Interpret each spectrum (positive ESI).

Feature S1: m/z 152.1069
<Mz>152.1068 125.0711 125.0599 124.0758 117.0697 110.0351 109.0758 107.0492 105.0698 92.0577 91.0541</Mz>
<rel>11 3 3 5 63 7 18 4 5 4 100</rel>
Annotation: Composition C9H14NO+; not identified further. Likely class: Benzene and substituted derivatives. Estimated probability 1.00. RT 0.6 min.
Assigned peaks: 152.1068: precursor; 124.0758: C7H10NO+ (C2H4 lost); 117.0697: C9H9+ (H2O + NH3 lost); 105.0698: C8H9+ (CH5NO lost); 91.0541: C7H7+ (C2H7NO lost)

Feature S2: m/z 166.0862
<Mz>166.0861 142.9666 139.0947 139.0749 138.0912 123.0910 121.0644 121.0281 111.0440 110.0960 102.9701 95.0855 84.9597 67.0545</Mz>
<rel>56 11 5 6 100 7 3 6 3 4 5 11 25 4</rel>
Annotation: Composition C9H12NO2+; not identified further. Estimated probability 0.99. RT 1.6 min.
Assigned peaks: 166.0861: precursor; 139.0749: C8H11O2+ (HCN lost); 138.0912: C8H12NO+ (CO lost); 121.0281: C7H5O2+ (C2H7N lost); 110.0960: C7H12N+ (C2O2 lost); 95.0855: C7H11+ (C2HNO2 lost)

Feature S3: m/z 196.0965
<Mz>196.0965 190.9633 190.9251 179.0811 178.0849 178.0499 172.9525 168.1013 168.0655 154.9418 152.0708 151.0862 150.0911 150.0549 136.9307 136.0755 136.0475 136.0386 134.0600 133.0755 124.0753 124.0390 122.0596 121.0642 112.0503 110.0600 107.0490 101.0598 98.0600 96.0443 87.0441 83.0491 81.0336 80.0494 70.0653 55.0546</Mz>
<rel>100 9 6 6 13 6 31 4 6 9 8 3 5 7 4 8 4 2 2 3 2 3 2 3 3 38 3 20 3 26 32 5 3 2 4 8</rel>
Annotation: Composition C10H14NO3+; not identified further. Estimated probability 0.99. RT 0.4 min.
Assigned peaks: 196.0965: precursor; 168.1013: C9H14NO2+ (CO lost); 168.0655: C8H10NO3+ (C2H4 lost); 152.0708: C8H10NO2+ (C2H4O lost); 150.0911: C9H12NO+ (CH2O2 lost); 150.0549: C8H8NO2+ (C2H6O lost); 136.0755: C8H10NO+ (C2H4O2 lost); 136.0386: C7H6NO2+ (C3H8O lost); 134.0600: C8H8NO+ (C2H6O2 lost); 124.0753: C7H10NO+ (C3H4O2 lost); 124.0390: C6H6NO2+ (C4H8O lost); 122.0596: C7H8NO+ (C3H6O2 lost); 121.0642: C8H9O+ (C2H5NO2 lost); 110.0600: C6H8NO+ (C4H6O2 lost); 107.0490: C7H7O+ (C3H7NO2 lost); 101.0598: C5H9O2+ (C5H5NO lost); 98.0600: C5H8NO+ (C5H6O2 lost); 96.0443: C5H6NO+; 87.0441: C4H7O2+; 83.0491: C5H7O+; 81.0336: C5H5O+; 80.0494: C5H6N+; 70.0653: C4H8N+; 55.0546: C4H7+

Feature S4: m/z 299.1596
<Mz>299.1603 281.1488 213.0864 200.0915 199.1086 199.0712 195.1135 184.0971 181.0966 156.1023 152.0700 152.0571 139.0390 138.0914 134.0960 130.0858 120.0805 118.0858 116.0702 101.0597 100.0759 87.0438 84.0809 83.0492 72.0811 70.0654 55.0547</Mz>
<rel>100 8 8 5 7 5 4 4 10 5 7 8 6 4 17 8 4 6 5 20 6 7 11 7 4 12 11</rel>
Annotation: C14H23N2O5+; most likely C14H22N2O5 as [M+H]+. No structure assigned. Estimated probability 0.81. RT 0.4 min.
Assigned peaks: 299.1603: precursor; 281.1488: C14H21N2O4+ (H2O lost); 213.0864: C9H13N2O4+ (C5H10O lost); 200.0915: C9H14NO4+ (C5H9NO lost); 199.0712: C8H11N2O4+; 195.1135: C10H15N2O2+; 184.0971: C9H14NO3+; 181.0966: C9H13N2O2+; 156.1023: C8H14NO2+; 152.0700: C8H10NO2+; 152.0571: C7H8N2O2+•; 139.0390: C7H7O3+; 138.0914: C8H12NO+; 134.0960: C9H12N+; 130.0858: C6H12NO2+; 120.0805: C8H10N+; 118.0858: C5H12NO2+; 116.0702: C5H10NO2+; 101.0597: C5H9O2+; 100.0759: C5H10NO+; 87.0438: C4H7O2+; 84.0809: C5H10N+; 83.0492: C5H7O+; 72.0811: C4H10N+; 70.0654: C4H8N+; 55.0547: C4H7+

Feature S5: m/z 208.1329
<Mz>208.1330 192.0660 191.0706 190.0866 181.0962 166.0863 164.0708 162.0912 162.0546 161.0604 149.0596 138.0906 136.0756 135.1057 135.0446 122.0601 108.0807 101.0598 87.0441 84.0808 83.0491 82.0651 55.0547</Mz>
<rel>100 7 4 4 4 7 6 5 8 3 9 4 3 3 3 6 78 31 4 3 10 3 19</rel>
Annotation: Composition C12H18NO2+; not identified further. Estimated probability 1.00. RT 0.5 min.
Assigned peaks: 208.1330: precursor; 166.0863: C9H12NO2+ (C3H6 lost); 164.0708: C9H10NO2+ (C3H8 lost); 162.0912: C10H12NO+ (C2H6O lost); 149.0596: C9H9O2+ (C3H9N lost); 138.0906: C8H12NO+ (C4H6O lost); 136.0756: C8H10NO+ (C4H8O lost); 122.0601: C7H8NO+ (C5H10O lost); 108.0807: C7H10N+; 101.0598: C5H9O2+; 87.0441: C4H7O2+; 84.0808: C5H10N+; 83.0491: C5H7O+; 55.0547: C4H7+

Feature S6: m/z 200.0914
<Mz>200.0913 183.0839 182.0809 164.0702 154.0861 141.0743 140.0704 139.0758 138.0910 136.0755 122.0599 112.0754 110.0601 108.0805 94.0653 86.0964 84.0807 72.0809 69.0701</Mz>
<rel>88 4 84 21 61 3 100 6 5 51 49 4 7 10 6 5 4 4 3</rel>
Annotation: Composition C9H14NO4+; not identified further. Estimated probability 1.00. RT 0.5 min.
Assigned peaks: 200.0913: precursor; 182.0809: C9H12NO3+ (H2O lost); 164.0702: C9H10NO2+ (2 H2O lost); 154.0861: C8H12NO2+ (CH2O2 lost); 140.0704: C7H10NO2+ (C2H4O2 lost); 139.0758: C8H11O2+ (CH3NO2 lost); 138.0910: C8H12NO+ (CH2O3 lost); 136.0755: C8H10NO+ (CH2O2 + H2O lost); 122.0599: C7H8NO+ (C2H6O3 lost); 112.0754: C6H10NO+ (C3H4O3 lost); 110.0601: C6H8NO+ (C3H6O3 lost); 108.0805: C7H10N+ (C2H4O4 lost); 94.0653: C6H8N+; 86.0964: C5H12N+

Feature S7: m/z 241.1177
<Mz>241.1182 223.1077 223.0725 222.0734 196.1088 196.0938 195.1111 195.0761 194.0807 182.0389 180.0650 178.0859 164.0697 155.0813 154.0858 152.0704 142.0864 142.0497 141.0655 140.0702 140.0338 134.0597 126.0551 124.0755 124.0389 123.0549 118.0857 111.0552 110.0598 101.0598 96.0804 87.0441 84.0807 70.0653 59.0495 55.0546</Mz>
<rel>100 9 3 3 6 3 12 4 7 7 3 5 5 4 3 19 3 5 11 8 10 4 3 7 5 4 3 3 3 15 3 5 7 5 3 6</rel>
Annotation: Composition C11H17N2O4+; not identified further. Estimated probability 0.91. RT 0.4 min.
Assigned peaks: 241.1182: precursor; 223.1077: C11H15N2O3+ (H2O lost); 195.0761: C9H11N2O3+ (C2H6O lost); 194.0807: C10H12NO3+ (CH5NO lost); 180.0650: C9H10NO3+ (C2H7NO lost); 178.0859: C10H12NO2+ (CH5NO2 lost); 164.0697: C9H10NO2+ (C2H7NO2 lost); 155.0813: C7H11N2O2+ (C4H6O2 lost); 154.0858: C8H12NO2+ (C3H5NO2 lost); 152.0704: C8H10NO2+ (C3H7NO2 lost); 142.0864: C7H12NO2+ (C4H5NO2 lost); 142.0497: C6H8NO3+ (C5H9NO lost); 141.0655: C6H9N2O2+; 140.0702: C7H10NO2+; 140.0338: C6H6NO3+; 134.0597: C8H8NO+; 126.0551: C6H8NO2+; 124.0755: C7H10NO+; 124.0389: C6H6NO2+; 123.0549: C6H7N2O+; 118.0857: C5H12NO2+; 111.0552: C5H7N2O+; 110.0598: C6H8NO+; 101.0598: C5H9O2+; 96.0804: C6H10N+; 87.0441: C4H7O2+; 84.0807: C5H10N+; 70.0653: C4H8N+; 59.0495: C3H7O+; 55.0546: C4H7+

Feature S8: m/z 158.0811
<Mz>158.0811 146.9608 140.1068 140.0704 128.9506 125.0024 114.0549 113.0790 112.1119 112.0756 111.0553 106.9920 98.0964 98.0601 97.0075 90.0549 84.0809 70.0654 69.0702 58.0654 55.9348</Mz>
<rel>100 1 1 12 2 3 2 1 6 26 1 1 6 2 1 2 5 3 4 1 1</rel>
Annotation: C7H12NO3+; most likely C7H11NO3 as [M+H]+. No structure assigned. Estimated probability 0.82. RT 0.4 min.
Assigned peaks: 158.0811: precursor; 140.0704: C7H10NO2+ (H2O lost); 114.0549: C5H8NO2+ (C2H4O lost); 112.0756: C6H10NO+ (CH2O2 lost); 98.0601: C5H8NO+ (C2H4O2 lost); 90.0549: C3H8NO2+ (C4H4O lost); 84.0809: C5H10N+ (C2H2O3 lost); 70.0654: C4H8N+ (C3H4O3 lost); 69.0702: C5H9+ (C2H3NO3 lost)

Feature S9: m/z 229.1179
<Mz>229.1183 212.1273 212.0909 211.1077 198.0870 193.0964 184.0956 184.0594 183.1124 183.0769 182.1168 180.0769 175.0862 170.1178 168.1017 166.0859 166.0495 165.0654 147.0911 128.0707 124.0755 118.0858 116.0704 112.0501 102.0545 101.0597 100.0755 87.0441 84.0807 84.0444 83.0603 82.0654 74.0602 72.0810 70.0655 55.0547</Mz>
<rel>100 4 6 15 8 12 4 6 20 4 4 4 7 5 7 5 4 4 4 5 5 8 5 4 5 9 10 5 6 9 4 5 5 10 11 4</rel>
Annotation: Composition C10H17N2O4+; not identified further. Estimated probability 1.00. RT 0.4 min.
Assigned peaks: 229.1183: precursor; 212.0909: C10H14NO4+ (NH3 lost); 211.1077: C10H15N2O3+ (H2O lost); 193.0964: C10H13N2O2+ (2 H2O lost); 184.0594: C8H10NO4+ (C2H7N lost); 183.1124: C9H15N2O2+ (CH2O2 lost); 183.0769: C8H11N2O3+ (C2H6O lost); 175.0862: C10H11N2O+ (3 H2O lost); 170.1178: C9H16NO2+ (CHNO2 lost); 168.1017: C9H14NO2+ (CH3NO2 lost); 166.0859: C9H12NO2+ (CH5NO2 lost); 166.0495: C8H8NO3+ (C2H9NO lost); 165.0654: C8H9N2O2+ (C2H8O2 lost); 147.0911: C9H11N2+ (CH6O4 lost); 128.0707: C6H10NO2+; 124.0755: C7H10NO+; 118.0858: C5H12NO2+; 116.0704: C5H10NO2+; 102.0545: C4H8NO2+; 101.0597: C5H9O2+; 100.0755: C5H10NO+; 87.0441: C4H7O2+; 84.0807: C5H10N+; 84.0444: C4H6NO+; 83.0603: C4H7N2+; 82.0654: C5H8N+; 74.0602: C3H8NO+; 72.0810: C4H10N+; 70.0655: C4H8N+; 55.0547: C4H7+

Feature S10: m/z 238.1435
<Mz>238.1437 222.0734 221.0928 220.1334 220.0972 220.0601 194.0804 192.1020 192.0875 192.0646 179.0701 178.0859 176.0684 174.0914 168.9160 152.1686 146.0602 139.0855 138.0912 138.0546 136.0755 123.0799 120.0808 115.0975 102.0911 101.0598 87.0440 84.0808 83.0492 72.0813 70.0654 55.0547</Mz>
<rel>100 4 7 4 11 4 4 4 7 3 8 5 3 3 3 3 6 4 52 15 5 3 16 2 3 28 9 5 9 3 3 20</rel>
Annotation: Composition C13H20NO3+; not identified further. Estimated probability 0.99. RT 0.5 min.
Structure candidates for C13H19NO3 [M+H]+, most likely first: 7-Angelylretronecine, CC=C(C)C(=O)OC1CCN2CC=C(CO)C12: 0.38; CC=C(C)C(=O)OCC1=CCN2CCC(O)C12: 0.07; CC=C(C)C(=O)OCC1=CCN2CC(O)CC12: 0.06; CC=C(C)C(=O)OC1CC2C(CO)=CCN2C1: 0.05; none of these: 0.44
Assigned peaks: 238.1437: precursor; 220.1334: C13H18NO2+ (H2O lost); 194.0804: C10H12NO3+ (C3H8 lost); 192.1020: C11H14NO2+ (C2H6O lost); 179.0701: C10H11O3+ (C3H9N lost); 178.0859: C10H12NO2+ (C3H8O lost); 174.0914: C11H12NO+ (C2H8O2 lost); 138.0912: C8H12NO+; 138.0546: C7H8NO2+; 136.0755: C8H10NO+; 123.0799: C8H11O+; 120.0808: C8H10N+; 102.0911: C5H12NO+; 101.0598: C5H9O2+; 87.0440: C4H7O2+; 84.0808: C5H10N+; 83.0492: C5H7O+; 72.0813: C4H10N+; 70.0654: C4H8N+; 55.0547: C4H7+

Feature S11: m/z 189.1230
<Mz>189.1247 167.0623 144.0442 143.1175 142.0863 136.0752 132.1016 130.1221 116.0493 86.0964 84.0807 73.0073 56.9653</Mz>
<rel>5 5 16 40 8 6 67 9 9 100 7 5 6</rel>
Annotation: C8H17N2O3+; most likely C8H16N2O3 as [M+H]+. No structure assigned. Likely class: Carboxylic acids and derivatives. Estimated probability 0.94. RT 0.6 min.
Structure candidates for C8H16N2O3 [M+H]+, most likely first: Gly-Ile, CCC(C)C(NC(=O)CN)C(=O)O: 0.15; Gly-Leu, CC(C)CC(NC(=O)CN)C(=O)O: 0.12; none of these: 0.73
Assigned peaks: 189.1247: precursor; 143.1175: C7H15N2O+ (CH2O2 lost); 142.0863: C7H12NO2+ (CH5NO lost); 136.0752: C8H10NO+ (2 H2O + NH3 lost); 132.1016: C6H14NO2+ (C2H3NO lost); 130.1221: C7H16NO+ (CHNO2 lost); 86.0964: C5H12N+; 84.0807: C5H10N+

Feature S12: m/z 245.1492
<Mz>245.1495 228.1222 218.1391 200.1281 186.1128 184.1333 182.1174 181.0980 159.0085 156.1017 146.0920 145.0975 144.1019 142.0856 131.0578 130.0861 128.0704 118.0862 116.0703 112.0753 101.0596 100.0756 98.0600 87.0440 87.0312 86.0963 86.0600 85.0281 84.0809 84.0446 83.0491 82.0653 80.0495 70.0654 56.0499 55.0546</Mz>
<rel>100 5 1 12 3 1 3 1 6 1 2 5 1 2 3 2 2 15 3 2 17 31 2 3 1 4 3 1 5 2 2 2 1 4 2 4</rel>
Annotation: Composition C11H21N2O4+; not identified further. Likely class: Carboxylic acids and derivatives. Estimated probability 1.00. RT 0.5 min.
Assigned peaks: 245.1495: precursor; 228.1222: C11H18NO4+ (NH3 lost); 218.1391: C10H20NO4+ (HCN lost); 200.1281: C10H18NO3+ (CH3NO lost); 186.1128: C9H16NO3+ (C2H5NO lost); 184.1333: C10H18NO2+ (CH3NO2 lost); 182.1174: C10H16NO2+ (CH5NO2 lost); 181.0980: C9H13N2O2+ (C2H8O2 lost); 156.1017: C8H14NO2+ (C3H7NO2 lost); 145.0975: C6H13N2O2+; 144.1019: C7H14NO2+; 142.0856: C7H12NO2+; 130.0861: C6H12NO2+; 128.0704: C6H10NO2+; 118.0862: C5H12NO2+; 116.0703: C5H10NO2+; 112.0753: C6H10NO+; 101.0596: C5H9O2+; 100.0756: C5H10NO+; 98.0600: C5H8NO+; 87.0440: C4H7O2+; 86.0963: C5H12N+; 86.0600: C4H8NO+; 84.0809: C5H10N+; 84.0446: C4H6NO+; 83.0491: C5H7O+; 82.0653: C5H8N+; 70.0654: C4H8N+; 56.0499: C3H6N+; 55.0546: C4H7+

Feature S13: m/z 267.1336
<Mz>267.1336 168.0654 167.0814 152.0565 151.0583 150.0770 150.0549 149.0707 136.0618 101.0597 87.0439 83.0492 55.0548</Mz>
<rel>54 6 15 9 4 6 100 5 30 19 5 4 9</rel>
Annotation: Composition C13H19N2O4+; not identified further. Another ion of the same compound would help confirm this. Estimated probability 0.98. RT 0.4 min.
Assigned peaks: 267.1336: precursor; 168.0654: C8H10NO3+ (C5H9NO lost); 167.0814: C8H11N2O2+; 150.0549: C8H8NO2+; 149.0707: C8H9N2O+; 101.0597: C5H9O2+; 87.0439: C4H7O2+; 83.0492: C5H7O+; 55.0548: C4H7+

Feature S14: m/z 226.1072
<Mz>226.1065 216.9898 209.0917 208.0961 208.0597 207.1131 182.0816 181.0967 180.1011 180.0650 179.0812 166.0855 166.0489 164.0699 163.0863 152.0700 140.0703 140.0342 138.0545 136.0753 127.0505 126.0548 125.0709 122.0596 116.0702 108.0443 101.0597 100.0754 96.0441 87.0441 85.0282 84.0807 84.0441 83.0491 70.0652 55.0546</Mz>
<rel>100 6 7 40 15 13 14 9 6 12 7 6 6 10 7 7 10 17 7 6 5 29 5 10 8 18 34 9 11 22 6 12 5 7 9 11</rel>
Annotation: Composition C11H16NO4+; not identified further. Estimated probability 0.92. RT 0.4 min.
Assigned peaks: 226.1065: precursor; 208.0961: C11H14NO3+ (H2O lost); 182.0816: C9H12NO3+ (C2H4O lost); 180.1011: C10H14NO2+ (CH2O2 lost); 180.0650: C9H10NO3+ (C2H6O lost); 166.0855: C9H12NO2+ (C2H4O2 lost); 166.0489: C8H8NO3+ (C3H8O lost); 164.0699: C9H10NO2+ (C2H6O2 lost); 152.0700: C8H10NO2+ (C3H6O2 lost); 140.0703: C7H10NO2+ (C4H6O2 lost); 140.0342: C6H6NO3+ (C5H10O lost); 138.0545: C7H8NO2+ (C4H8O2 lost); 136.0753: C8H10NO+ (C3H6O3 lost); 126.0548: C6H8NO2+; 122.0596: C7H8NO+; 116.0702: C5H10NO2+; 108.0443: C6H6NO+; 101.0597: C5H9O2+; 100.0754: C5H10NO+; 96.0441: C5H6NO+; 87.0441: C4H7O2+; 85.0282: C4H5O2+; 84.0807: C5H10N+; 84.0441: C4H6NO+; 83.0491: C5H7O+; 70.0652: C4H8N+; 55.0546: C4H7+

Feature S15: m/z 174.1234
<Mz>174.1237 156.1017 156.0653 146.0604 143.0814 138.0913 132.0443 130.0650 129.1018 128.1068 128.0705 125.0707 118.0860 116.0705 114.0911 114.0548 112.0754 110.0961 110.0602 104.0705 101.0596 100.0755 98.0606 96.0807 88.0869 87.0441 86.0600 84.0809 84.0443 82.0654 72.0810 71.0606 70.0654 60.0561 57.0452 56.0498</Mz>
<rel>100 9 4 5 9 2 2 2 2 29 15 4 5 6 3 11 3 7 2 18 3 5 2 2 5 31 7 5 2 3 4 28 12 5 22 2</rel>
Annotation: C7H16N3O2+; most likely C7H15N3O2 as [M+H]+. No structure assigned. Likely class: Carboxylic acids and derivatives. Estimated probability 0.90. RT 0.4 min.
Structure candidates for C7H15N3O2 [M+H]+, most likely first: CN=C(NC)NCCCC(=O)O (in silico): 0.21; none of these: 0.79
Assigned peaks: 174.1237: precursor; 143.0814: C6H11N2O2+ (CH5N lost); 129.1018: C6H13N2O+ (CH3NO lost); 128.0705: C6H10NO2+ (CH6N2 lost); 125.0707: C6H9N2O+ (CH7NO lost); 118.0860: C5H12NO2+ (C2H4N2 lost); 116.0705: C5H10NO2+ (C2H6N2 lost); 114.0911: C6H12NO+ (CH4N2O lost); 114.0548: C5H8NO2+ (C2H8N2 lost); 112.0754: C6H10NO+ (CH6N2O lost); 110.0602: C6H8NO+ (CH8N2O lost); 104.0705: C4H10NO2+ (C3H6N2 lost); 101.0596: C5H9O2+ (C2H7N3 lost); 100.0755: C5H10NO+ (C2H6N2O lost); 98.0606: C5H8NO+ (C2H8N2O lost); 96.0807: C6H10N+ (CH6N2O2 lost); 88.0869: C3H10N3+ (C4H6O2 lost); 87.0441: C4H7O2+ (C3H9N3 lost); 86.0600: C4H8NO+ (C3H8N2O lost); 84.0809: C5H10N+ (C2H6N2O2 lost); 84.0443: C4H6NO+ (C3H10N2O lost); 82.0654: C5H8N+ (C2H8N2O2 lost); 72.0810: C4H10N+; 71.0606: C3H7N2+; 70.0654: C4H8N+; 57.0452: C2H5N2+; 56.0498: C3H6N+

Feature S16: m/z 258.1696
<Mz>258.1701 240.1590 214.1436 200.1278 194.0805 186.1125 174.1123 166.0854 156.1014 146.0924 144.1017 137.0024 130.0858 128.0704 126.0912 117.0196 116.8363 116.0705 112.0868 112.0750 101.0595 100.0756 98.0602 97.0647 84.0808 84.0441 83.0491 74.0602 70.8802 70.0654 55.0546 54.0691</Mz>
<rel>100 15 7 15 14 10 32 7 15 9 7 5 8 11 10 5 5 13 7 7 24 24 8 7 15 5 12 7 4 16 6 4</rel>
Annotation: Composition C13H24NO4+; not identified further. Estimated probability 0.94. RT 0.5 min.
Assigned peaks: 258.1701: precursor; 240.1590: C13H22NO3+ (H2O lost); 214.1436: C11H20NO3+ (C2H4O lost); 200.1278: C10H18NO3+ (C3H6O lost); 186.1125: C9H16NO3+ (C4H8O lost); 174.1123: C8H16NO3+ (C5H8O lost); 156.1014: C8H14NO2+; 144.1017: C7H14NO2+; 130.0858: C6H12NO2+; 128.0704: C6H10NO2+; 126.0912: C7H12NO+; 116.0705: C5H10NO2+; 112.0750: C6H10NO+; 101.0595: C5H9O2+; 100.0756: C5H10NO+; 98.0602: C5H8NO+; 97.0647: C6H9O+; 84.0808: C5H10N+; 84.0441: C4H6NO+; 83.0491: C5H7O+; 74.0602: C3H8NO+; 70.0654: C4H8N+; 55.0546: C4H7+

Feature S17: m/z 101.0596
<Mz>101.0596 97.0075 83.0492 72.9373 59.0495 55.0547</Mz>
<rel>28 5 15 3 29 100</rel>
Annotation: Composition C5H9O2+; not identified further. Likely class: Lactones. Estimated probability 1.00. RT 0.7 min.
Assigned peaks: 101.0596: precursor; 83.0492: C5H7O+ (H2O lost); 59.0495: C3H7O+ (C2H2O lost); 55.0547: C4H7+ (CH2O2 lost)

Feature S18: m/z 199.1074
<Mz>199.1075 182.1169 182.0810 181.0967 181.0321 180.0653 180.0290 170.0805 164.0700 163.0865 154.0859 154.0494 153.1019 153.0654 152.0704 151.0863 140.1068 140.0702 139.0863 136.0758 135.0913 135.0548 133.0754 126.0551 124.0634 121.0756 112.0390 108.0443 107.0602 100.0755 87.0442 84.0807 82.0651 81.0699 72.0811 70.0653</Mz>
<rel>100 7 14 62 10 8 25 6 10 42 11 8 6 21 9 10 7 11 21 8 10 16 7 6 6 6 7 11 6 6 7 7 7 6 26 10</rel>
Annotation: Composition C9H15N2O3+; not identified further. Estimated probability 0.98. RT 0.4 min.
Assigned peaks: 199.1075: precursor; 182.0810: C9H12NO3+ (NH3 lost); 181.0967: C9H13N2O2+ (H2O lost); 170.0805: C8H12NO3+ (CH3N lost); 164.0700: C9H10NO2+ (H2O + NH3 lost); 163.0865: C9H11N2O+ (2 H2O lost); 154.0859: C8H12NO2+ (CH3NO lost); 154.0494: C7H8NO3+ (C2H7N lost); 153.1019: C8H13N2O+ (CH2O2 lost); 153.0654: C7H9N2O2+ (C2H6O lost); 152.0704: C8H10NO2+ (CH5NO lost); 151.0863: C8H11N2O+ (CH4O2 lost); 140.1068: C8H14NO+ (CHNO2 lost); 140.0702: C7H10NO2+ (C2H5NO lost); 139.0863: C7H11N2O+ (C2H4O2 lost); 136.0758: C8H10NO+ (CH5NO2 lost); 135.0913: C8H11N2+ (CH2O2 + H2O lost); 135.0548: C7H7N2O+ (C2H8O2 lost); 133.0754: C8H9N2+ (CH6O3 lost); 126.0551: C6H8NO2+ (C3H7NO lost); 121.0756: C7H9N2+ (C2H6O3 lost); 112.0390: C5H6NO2+ (C4H9NO lost); 108.0443: C6H6NO+ (C3H9NO2 lost); 107.0602: C6H7N2+ (C3H8O3 lost); 100.0755: C5H10NO+ (C4H5NO2 lost); 87.0442: C4H7O2+; 84.0807: C5H10N+; 82.0651: C5H8N+; 81.0699: C6H9+; 72.0811: C4H10N+; 70.0653: C4H8N+

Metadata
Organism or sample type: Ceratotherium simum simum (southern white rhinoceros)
Acquired on: Q Exactive
Run details: setting: zoo; health: healthy; sex: female; method: C18 reverse phase, positive ESI, Q Exactive; extract: methanol-water (1:1); latitude and longitude as deposited: 32.88 N, 117.23 W; material: feces
Data set: SD Zoo - Rhino fecal samples 2019
